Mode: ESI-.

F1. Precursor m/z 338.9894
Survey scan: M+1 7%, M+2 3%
96.9699 100 H2O4P-
78.9593 68 O3P-
338.9896 20 precursor
241.0119 10 C6H10O8P- loss of H3PO4
158.9261 8
138.9802 5 C2H4O5P-
66.0793 4
59.9065 4
176.9360 4
270.7566 3
ID: Likely formula C6H14O12P2 ([M-H]-, ion C6H13O12P2-). Class: Organooxygen compounds. Eluted at 1.0 min. CE 40.
Ranked candidates for C6H14O12P2 [M-H]-: Fosfructose, O=P(O)(O)OCC1OC(O)(COP(=O)(O)O)C(O)C1O (30%); 1,6-di-O-phosphono-fructose, O=C(COP(=O)(O)O)C(O)C(O)C(O)COP(=O)(O)O (14%); Fructose 2,6-bisphosphate, O=P(O)(O)OCC1OC(CO)(OP(=O)(O)O)C(O)C1O (13%); something else (43%)

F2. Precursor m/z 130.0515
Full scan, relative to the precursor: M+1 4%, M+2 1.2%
88.0407 100 C3H6NO2- loss of C2H2O
58.0300 92 C2H4NO- loss of C3H4O2
130.0517 9 precursor
ID: Likely formula C5H9NO3 ([M-H]-, ion C5H8NO3-). Eluted at 1.2 min. CE 40.
Ranked candidates for C5H9NO3 [M-H]-: N-Acetyl-beta-alanine, CC(=O)NCCC(=O)O (27%); N-acetylalanine, CC(=O)NC(C)C(=O)O (12%); N-acetyl-2-hydroxypropanamide, CC(=O)NC(=O)C(C)O (4%); something else (57%)

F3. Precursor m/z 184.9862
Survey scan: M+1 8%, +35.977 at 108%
78.9594 100 O3P-
96.9699 97 H2O4P- loss of C3H4O3
115.9211 23
184.9856 11 precursor
80.9654 9
53.9213 6
51.0513 6
ID: Likely formula C3H7O7P ([M-H]-, ion C3H6O7P-). Eluted at 1.2 min. CE 40.
Ranked candidates for C3H7O7P [M-H]-: 3-phosphoglyceric acid, O=C(O)C(O)COP(=O)(O)O (14%); 2-phosphoglyceric acid, O=C(O)C(CO)OP(=O)(O)O (10%); something else (76%)

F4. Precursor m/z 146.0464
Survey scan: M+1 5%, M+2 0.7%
102.0565 100 C4H8NO2- loss of CO2
128.0358 37 C5H6NO3- loss of H2O
146.0462 15 precursor
ID: Composition C5H8NO4-; not identified further. Eluted at 1.2 min. CE 40.

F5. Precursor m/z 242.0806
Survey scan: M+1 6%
78.9594 100 O3P-
59.0141 72 C2H3O2-
168.0284 64
168.0438 35 C4H11NO4P- loss of C3H6O2
100.0408 12 C4H6NO2-
198.9012 11
228.9142 10
215.8783 9
ID: Composition C7H17NO6P-; not identified further. Eluted at 1.2 min. CE 40.

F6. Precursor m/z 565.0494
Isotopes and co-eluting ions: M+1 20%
78.9594 100 O3P-
323.0294 78 C9H12N2O9P-
96.9698 37 H2O4P-
565.0484 16 precursor
302.2960 14
158.9268 12
111.0206 12 C4H3N2O2-
561.1229 8
96.9637 7
ID: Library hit: Uridine diphosphate glucose; C15H24N2O17P2; [M-H]-; O=c1ccn(C2OC(COP(=O)(O)OP(=O)(O)OC3OC(CO)C(O)C(O)C3O)C(O)C2O)c(=O)[nH]1. Isomers are not excluded. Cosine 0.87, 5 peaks. Eluted at 1.2 min. CE 40.

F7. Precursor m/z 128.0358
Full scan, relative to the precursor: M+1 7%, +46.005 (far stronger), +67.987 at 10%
128.0359 100 precursor
82.0304 6 C4H4NO- loss of CH2O2
121.0259 4
85.0301 4 C4H5O2- loss of HNCO
ID: Composition C5H6NO3-; not identified further. Eluted at 1.2 min. CE 40.

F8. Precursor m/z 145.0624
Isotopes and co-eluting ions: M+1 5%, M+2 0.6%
127.0517 100 C5H7N2O2- loss of H2O
128.0358 81 C5H6NO3- loss of NH3
102.0563 76 C4H8NO2- loss of HNCO
145.0624 61 precursor
109.0411 49 C5H5N2O- loss of 2 H2O
84.0456 45 C4H6NO- loss of CH3NO2
74.0251 28 C2H4NO2- glycinate
101.0722 23 C4H9N2O- loss of CO2
125.0363 18
58.0300 16 C2H4NO- loss of C3H5NO2
67.0304 11 C3H3N2- loss of C2H6O3
72.0093 11 C2H2NO2- loss of C3H7NO
82.0301 9 C4H4NO- loss of CH5NO2
86.0250 8 C3H4NO2- loss of C2H5NO
99.0571 8 C4H7N2O- loss of CH2O2
107.0253 7
97.0409 6 C4H5N2O- loss of CH4O2
115.9210 4
101.0611 4
ID: Neutral formula C5H10N2O3 ([M-H]-); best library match Glutamine, SMILES C(CC(N)C(=O)O)C(N)=O. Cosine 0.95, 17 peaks. Eluted at 1.2 min. CE 40.

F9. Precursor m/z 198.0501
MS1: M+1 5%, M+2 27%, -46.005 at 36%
88.0407 100 C3H6NO2-
130.0626 22 C4H8N3O2- loss of CHNaO2
87.0090 4
156.8955 4
ID: Composition C5H9N3NaO4-; not identified further. This ion alone may not settle the call. Eluted at 1.3 min. CE 40.

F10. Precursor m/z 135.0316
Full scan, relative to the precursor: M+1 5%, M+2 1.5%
92.0257 100 C4H2N3- loss of HNCO
135.0316 65 precursor
65.0147 8 C3HN2- loss of C2H2N2O
ID: Likely formula C5H4N4O ([M-H]-, ion C5H3N4O-). Eluted at 2.0 min. CE 40.
Ranked candidates for C5H4N4O [M-H]-: Hypoxanthine, Oc1ncnc2nc[nH]c12 (26%); Allopurinol, Oc1ncnc2n[nH]cc12 (16%); 2-Hydroxypurine, O=c1ncc2[nH]cnc2[nH]1 (5%); something else (53%)

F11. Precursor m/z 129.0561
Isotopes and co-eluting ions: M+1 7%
83.0502 100 C5H7O- loss of CH2O2
68.9987 73 C3HO2- loss of C3H8O
89.9784 65
72.9246 53
ID: Composition C6H9O3-; not identified further. Eluted at 2.0 min. CE 40.

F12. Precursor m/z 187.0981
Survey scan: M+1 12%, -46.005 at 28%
125.0976 100 C8H13O- loss of CH2O3
187.0975 43 precursor
59.0140 15 C2H3O2-
159.0157 15
145.0623 10
168.8484 9
76.0709 8
ID: Composition C9H15O4-; not identified further. Eluted at 4.0 min. CE 40.

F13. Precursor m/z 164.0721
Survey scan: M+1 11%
147.0456 100 C9H7O2- loss of NH3
164.0721 50 precursor
72.0094 32 C2H2NO2- loss of C7H8
119.9249 11
143.9253 8
117.9288 5
59.0140 4 C2H3O2- acetate or sugar cross-ring ion
ID: C9H11NO2, seen as [M-H]-; assigned to Phenylalanine, NC(Cc1ccccc1)C(=O)O. Eluted at 4.8 min. CE 40.
Ranked candidates for C9H11NO2 [M-H]-: Phenylalanine, NC(Cc1ccccc1)C(=O)O (95%); something else (5%)

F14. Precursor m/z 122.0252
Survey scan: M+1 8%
122.0249 100 precursor
94.0301 100 C5H4NO- loss of CO
66.0351 47 C4H4N- loss of C2O2
67.9033 9
112.0406 7
77.0736 7
ID: Likely formula C6H5NO2 ([M-H]-, ion C6H4NO2-). Eluted at 8.5 min. CE 40.

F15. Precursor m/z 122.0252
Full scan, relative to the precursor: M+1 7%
122.0251 100 precursor
94.0301 91 C5H4NO- loss of CO
66.0351 44 C4H4N- loss of C2O2
95.0137 8 C5H3O2- loss of HCN
ID: Likely formula C6H5NO2 ([M-H]-, ion C6H4NO2-). Eluted at 8.8 min. CE 40.

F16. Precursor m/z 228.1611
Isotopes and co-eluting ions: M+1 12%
228.1607 100 precursor
167.1448 28 C11H19O- loss of CH3NO2
211.1354 25 C12H19O3- loss of NH3
141.9289 24
140.9302 13
210.1501 6 C12H20NO2- loss of H2O
142.9254 6
133.0677 5
57.0400 5
168.8809 4
ID: Likely formula C12H23NO3 ([M-H]-, ion C12H22NO3-). Eluted at 10.1 min. CE 40.
Ranked candidates for C12H23NO3 [M-H]-: 12-amino-12-oxododecanoic acid, NC(=O)CCCCCCCCCCC(=O)O (in silico) (20%); something else (80%)

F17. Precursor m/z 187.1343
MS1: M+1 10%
59.0141 100 C2H3O2-
143.9334 32
187.1350 24 precursor
99.9265 17
142.9252 15
154.9478 13
111.0549 11
52.9867 10
67.0386 9
ID: Likely formula C10H20O3 ([M-H]-, ion C10H19O3-). Eluted at 11.6 min. CE 40.
Ranked candidates for C10H20O3 [M-H]-: 3-Hydroxydecanoic acid, CCCCCCCC(O)CC(=O)O (38%); 3-hydroxy-4,6-dimethyloctanoic acid, CCC(C)CC(C)C(O)CC(=O)O (3%); something else (59%)

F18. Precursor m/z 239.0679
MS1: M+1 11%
239.0677 100 precursor
207.0417 23 C9H7N2O4- loss of CH4O
59.0140 20 C2H3O2-
116.9288 4
209.0706 2
151.0768 2 C9H11O2- loss of CN2O3
179.0717 2
194.9062 2
224.0438 2
149.1427 1
83.9034 1
158.9294 1
71.9379 1
186.9656 1
ID: Composition C10H11N2O5-; not identified further. Class: Phenols. Eluted at 11.6 min. CE 40.

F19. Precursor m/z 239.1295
59.0140 100 C2H3O2-
195.1396 89 C12H19O2- loss of CO2
154.0645 23 C8H10O3-•
116.9288 18
211.9457 11
139.0406 11 C7H7O3-
194.9076 11
239.1285 7 precursor
70.9618 6
186.8399 6
72.0573 6
ID: Composition C13H19O4-; not identified further. Eluted at 11.9 min. CE 40.

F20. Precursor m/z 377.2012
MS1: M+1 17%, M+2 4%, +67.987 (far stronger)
80.9654 100 HO3S-
295.2288 72 C18H31O3- loss of H2O3S
377.2014 41 precursor
302.2933 5
52.9297 4
116.9217 3
126.0112 3
ID: Composition C18H33O6S-; not identified further. Eluted at 12.0 min. CE 40.

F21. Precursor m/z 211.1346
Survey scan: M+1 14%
167.1444 100 C11H19O- loss of CO2
154.0636 68 C8H10O3-•
211.1346 35 precursor
109.0657 26 C7H9O-
169.9082 24
167.9281 23
111.0819 22 C7H11O-
59.0138 20 C2H3O2-
ID: Likely formula C12H20O3 ([M-H]-, ion C12H19O3-). Eluted at 12.2 min. CE 40.
Ranked candidates for C12H20O3 [M-H]-: 3,3-dibutyloxolane-2,5-dione, CCCCC1(CCCC)CC(=O)OC1=O (9%); 3,4-ditert-butyloxolane-2,5-dione, CC(C)(C)C1C(=O)OC(=O)C1C(C)(C)C (6%); 3,3-bis(2-methylpropyl)oxolane-2,5-dione, CC(C)CC1(CC(C)C)CC(=O)OC1=O (5%); something else (80%)

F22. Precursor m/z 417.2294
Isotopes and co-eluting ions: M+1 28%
417.2290 100 precursor
98.0011 13 C4H2O3-•
99.0092 13 C4H3O3-
301.2162 12
299.2018 7 C20H27O2-
216.8534 7
73.0767 6
ID: Likely formula C24H34O6 ([M-H]-, ion C24H33O6-). Eluted at 12.6 min. CE 40.
Ranked candidates for C24H34O6 [M-H]-: CC(C)C1=CC23CCC4C(C)(C(=O)O)CCCC4(C)C2CC1C(C(=O)O)C3C(=O)O (43%); CC(C)C1=CC23CCC4C(C)(C(=O)O)CCCC4(C)C2CC1C(OC=O)C3C(=O)O (5%); something else (52%)

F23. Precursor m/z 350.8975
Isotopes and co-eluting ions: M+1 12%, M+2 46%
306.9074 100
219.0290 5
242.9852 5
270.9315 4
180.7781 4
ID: Unknown. Eluted at 12.8 min. CE 40.

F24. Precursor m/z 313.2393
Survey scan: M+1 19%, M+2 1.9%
313.2388 100 precursor
185.1188 14 C10H17O3-
295.2285 9 C18H31O3- loss of H2O
199.1344 6 C11H19O3-
277.2181 5 C18H29O2- loss of 2 H2O
201.1146 5 C10H17O4-
215.1296 3 C11H19O4- loss of C7H14
57.0345 3 C3H5O-
127.1132 3 C8H15O-
299.1579 2
169.1249 2
156.1895 2
59.0139 2 C2H3O2-
231.7411 2
77.0359 2
ID: Likely formula C18H34O4 ([M-H]-, ion C18H33O4-). Eluted at 12.9 min. CE 40.
Ranked candidates for C18H34O4 [M-H]-: CCCCCCC1OC1C(O)CCCCCCCCC(=O)O (in silico) (15%); 8-[3-(1-hydroxyoctyl)oxiran-2-yl]octanoic acid, CCCCCCCC(O)C1OC1CCCCCCCC(=O)O (3%); something else (82%)

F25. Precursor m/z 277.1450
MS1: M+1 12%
121.0299 100 C7H5O2-
277.1454 54 precursor
131.0139 35
145.0296 14 C9H5O2-
233.0435 9
132.0130 8
133.0093 6
205.1602 6 C14H21O- loss of C2O3
233.1557 3
120.0220 3
ID: Likely formula C16H22O4 ([M-H]-, ion C16H21O4-). Eluted at 13.0 min. CE 40.
Ranked candidates for C16H22O4 [M-H]-: Mono(2-ethylhexyl) terephthalate, CCCCC(CC)COC(=O)c1ccc(C(=O)O)cc1 (29%); 3-(2-ethylhexoxycarbonyl)benzoic acid, CCCCC(CC)COC(=O)c1cccc(C(=O)O)c1 (5%); 4-octoxycarbonylbenzoic acid, CCCCCCCCOC(=O)c1ccc(C(=O)O)cc1 (4%); something else (62%)

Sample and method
Source: Mus musculus
Mass spectrometer: Thermo Q Exactive HF hybrid Orbitrap
Run details: genotype: wild type; material: anterior cingulate cortex; strain: FVB129 (wild-type control for FMR1); sample source: Anterior Cingulate Cortex; chromatography: Reversed phase; Thermo Hypersil GOLD aQ (100 x 2.1mm,1.9um)
Data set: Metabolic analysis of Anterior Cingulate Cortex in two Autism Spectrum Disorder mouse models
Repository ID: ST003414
